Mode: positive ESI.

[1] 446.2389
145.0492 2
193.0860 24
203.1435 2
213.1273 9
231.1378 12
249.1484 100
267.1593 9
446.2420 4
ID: Likely formula C21H32O9 ([M+NH4]+, ion C21H36NO9+). tR 5.0 min.

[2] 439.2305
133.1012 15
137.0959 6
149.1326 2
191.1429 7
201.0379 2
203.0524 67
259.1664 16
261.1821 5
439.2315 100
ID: Likely formula C21H36O8 ([M+Na]+, ion C21H36NaO8+). tR 5.0 min.

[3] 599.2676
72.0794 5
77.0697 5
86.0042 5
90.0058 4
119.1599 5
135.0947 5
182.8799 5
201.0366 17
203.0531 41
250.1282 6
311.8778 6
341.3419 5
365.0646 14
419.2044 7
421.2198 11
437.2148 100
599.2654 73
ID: Likely formula C27H44O13 ([M+Na]+, ion C27H44NaO13+). tR 5.1 min.

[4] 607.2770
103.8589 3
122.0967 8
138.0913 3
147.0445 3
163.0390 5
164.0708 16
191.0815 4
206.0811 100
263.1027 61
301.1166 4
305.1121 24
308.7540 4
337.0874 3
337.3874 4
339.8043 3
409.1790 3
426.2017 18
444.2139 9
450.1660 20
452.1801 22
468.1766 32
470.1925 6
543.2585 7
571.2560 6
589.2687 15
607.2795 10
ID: Likely formula C32H38N4O8 ([M+H]+, ion C32H39N4O8+). tR 5.1 min.

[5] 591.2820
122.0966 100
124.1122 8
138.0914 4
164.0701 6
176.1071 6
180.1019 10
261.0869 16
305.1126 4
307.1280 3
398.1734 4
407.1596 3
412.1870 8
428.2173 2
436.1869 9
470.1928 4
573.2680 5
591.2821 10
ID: Ion formula C32H39N4O7+; adduct and structure open. tR 5.1 min.

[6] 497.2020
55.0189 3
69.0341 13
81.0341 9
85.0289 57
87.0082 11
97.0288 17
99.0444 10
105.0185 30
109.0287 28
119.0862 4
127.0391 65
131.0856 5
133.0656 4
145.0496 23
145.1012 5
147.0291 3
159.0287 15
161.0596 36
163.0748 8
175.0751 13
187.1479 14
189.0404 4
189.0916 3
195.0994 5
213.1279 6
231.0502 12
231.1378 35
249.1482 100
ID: Ion formula C24H33O11+; adduct and structure open. tR 5.1 min.

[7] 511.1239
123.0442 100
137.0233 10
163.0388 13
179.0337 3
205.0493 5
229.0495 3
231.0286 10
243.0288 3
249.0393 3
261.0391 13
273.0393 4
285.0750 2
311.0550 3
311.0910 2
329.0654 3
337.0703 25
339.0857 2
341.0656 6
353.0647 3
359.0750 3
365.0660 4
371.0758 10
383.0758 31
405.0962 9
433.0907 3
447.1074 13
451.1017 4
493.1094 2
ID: Likely formula C26H22O11 ([M+H]+, ion C26H23O11+). tR 5.1 min.

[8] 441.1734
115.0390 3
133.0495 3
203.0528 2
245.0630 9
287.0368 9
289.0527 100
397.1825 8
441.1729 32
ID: Likely formula C19H30O10 ([M+Na]+, ion C19H30NaO10+). tR 5.1 min.
Chance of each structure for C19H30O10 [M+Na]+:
CC(C)C1=CC(OC2OC(COC(=O)CC(=O)O)C(O)C(O)C2O)C(C)(O)CC1, p=0.13
C=CC(C)(CCC=C(C)CO)OC1OC(COC(=O)CC(=O)O)C(O)C(O)C1O (in silico), p=0.03
none of these, p=0.84

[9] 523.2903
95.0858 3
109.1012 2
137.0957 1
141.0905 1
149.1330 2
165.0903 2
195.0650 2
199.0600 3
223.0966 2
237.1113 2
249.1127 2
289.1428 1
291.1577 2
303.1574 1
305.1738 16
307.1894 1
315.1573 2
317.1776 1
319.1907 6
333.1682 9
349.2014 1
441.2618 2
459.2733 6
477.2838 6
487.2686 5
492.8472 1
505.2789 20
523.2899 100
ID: Ion formula C28H43O9+; adduct and structure open. tR 5.1 min.

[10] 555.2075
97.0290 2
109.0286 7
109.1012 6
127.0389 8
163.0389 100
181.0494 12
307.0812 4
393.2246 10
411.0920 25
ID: Ion formula C26H35O13+; adduct and structure open. tR 5.2 min.

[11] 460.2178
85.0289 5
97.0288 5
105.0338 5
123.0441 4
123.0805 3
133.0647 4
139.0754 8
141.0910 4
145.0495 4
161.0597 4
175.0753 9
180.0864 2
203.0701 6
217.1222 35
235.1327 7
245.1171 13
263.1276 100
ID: Likely formula C21H30O10 ([M+NH4]+, ion C21H34NO10+). tR 5.2 min.

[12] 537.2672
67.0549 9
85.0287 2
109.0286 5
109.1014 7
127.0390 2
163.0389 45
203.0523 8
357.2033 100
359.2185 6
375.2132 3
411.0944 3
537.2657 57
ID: Likely formula C26H42O10 ([M+Na]+, ion C26H42NaO10+). tR 5.3 min.

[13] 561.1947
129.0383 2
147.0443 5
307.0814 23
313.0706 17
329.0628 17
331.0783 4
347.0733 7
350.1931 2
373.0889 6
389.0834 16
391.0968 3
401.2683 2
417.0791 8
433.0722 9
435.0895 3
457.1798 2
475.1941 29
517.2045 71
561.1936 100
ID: Likely formula C26H34O12 ([M+Na]+, ion C26H34NaO12+). tR 5.5 min.

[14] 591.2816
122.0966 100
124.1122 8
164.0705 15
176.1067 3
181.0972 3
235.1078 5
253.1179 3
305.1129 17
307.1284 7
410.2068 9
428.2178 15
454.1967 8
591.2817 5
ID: Likely formula C32H38N4O7 ([M+H]+, ion C32H39N4O7+). tR 5.6 min.

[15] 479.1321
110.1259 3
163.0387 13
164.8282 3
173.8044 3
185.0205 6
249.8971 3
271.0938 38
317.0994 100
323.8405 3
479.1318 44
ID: Likely formula C24H24O9 ([M+Na]+, ion C24H24NaO9+). tR 5.8 min.

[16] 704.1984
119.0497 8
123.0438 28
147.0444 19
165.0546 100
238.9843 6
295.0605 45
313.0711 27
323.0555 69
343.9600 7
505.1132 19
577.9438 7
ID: Likely formula C36H30O14 ([M+NH4]+, ion C36H34NO14+). Class: 2-arylbenzofuran flavonoids. tR 5.8 min.
Chance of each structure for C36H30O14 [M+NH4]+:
O=C(C=Cc1ccc(O)c2c1C(C(=O)OC(Cc1ccc(O)cc1)C(=O)O)C(c1ccc(O)c(O)c1)O2)OC(Cc1ccc(O)cc1)C(=O)O, p=0.43
none of these, p=0.57

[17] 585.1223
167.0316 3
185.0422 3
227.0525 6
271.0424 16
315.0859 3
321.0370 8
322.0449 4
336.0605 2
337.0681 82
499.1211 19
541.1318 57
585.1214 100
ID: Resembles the [M+Na]+ spectrum of Maackiain-3-O-glucosyl-6''-O-malonate (O=C(O)CC(=O)OCC1OC(Oc2ccc3c(c2)OCC2c4cc5c(cc4OC32)OCO5)C(O)C(O)C1O, m/z 555.1109); the precursor differs by +CH2O. Likely C26H26O14, observed as [M+Na]+. The link is tentative. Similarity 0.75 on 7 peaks. tR 5.8 min.

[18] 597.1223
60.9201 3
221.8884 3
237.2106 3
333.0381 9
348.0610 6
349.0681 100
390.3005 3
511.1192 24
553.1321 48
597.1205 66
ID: Likely formula C27H26O14 ([M+Na]+, ion C27H26NaO14+). tR 6.0 min.

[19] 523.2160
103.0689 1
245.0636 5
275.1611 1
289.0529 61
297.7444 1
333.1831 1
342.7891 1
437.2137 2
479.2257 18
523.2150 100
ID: Likely formula C24H36O11 ([M+Na]+, ion C24H36NaO11+). tR 6.0 min.

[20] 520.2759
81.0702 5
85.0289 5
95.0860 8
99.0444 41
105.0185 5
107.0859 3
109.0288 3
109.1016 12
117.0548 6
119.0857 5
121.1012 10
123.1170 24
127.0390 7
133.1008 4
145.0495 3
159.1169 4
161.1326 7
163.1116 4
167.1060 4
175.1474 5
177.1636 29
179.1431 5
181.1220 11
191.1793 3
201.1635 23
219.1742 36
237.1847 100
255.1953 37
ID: Likely formula C24H38O11 ([M+NH4]+, ion C24H42NO11+). tR 6.0 min.

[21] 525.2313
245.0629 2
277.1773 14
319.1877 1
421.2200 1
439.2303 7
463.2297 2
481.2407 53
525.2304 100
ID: Likely formula C24H38O11 ([M+Na]+, ion C24H38NaO11+). tR 6.0 min.

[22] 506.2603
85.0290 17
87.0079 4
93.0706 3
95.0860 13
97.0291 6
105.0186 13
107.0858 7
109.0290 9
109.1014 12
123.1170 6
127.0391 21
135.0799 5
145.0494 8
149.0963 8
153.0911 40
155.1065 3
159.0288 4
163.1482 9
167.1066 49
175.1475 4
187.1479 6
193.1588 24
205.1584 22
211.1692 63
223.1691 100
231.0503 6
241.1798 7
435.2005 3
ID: Likely formula C23H36O11 ([M+NH4]+, ion C23H40NO11+). tR 6.1 min.

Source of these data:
Source: Neoblechnum brasiliense
Instrument: Orbitrap Fusion
This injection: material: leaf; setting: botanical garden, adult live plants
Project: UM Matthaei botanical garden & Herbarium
Keywords: Plant peptides
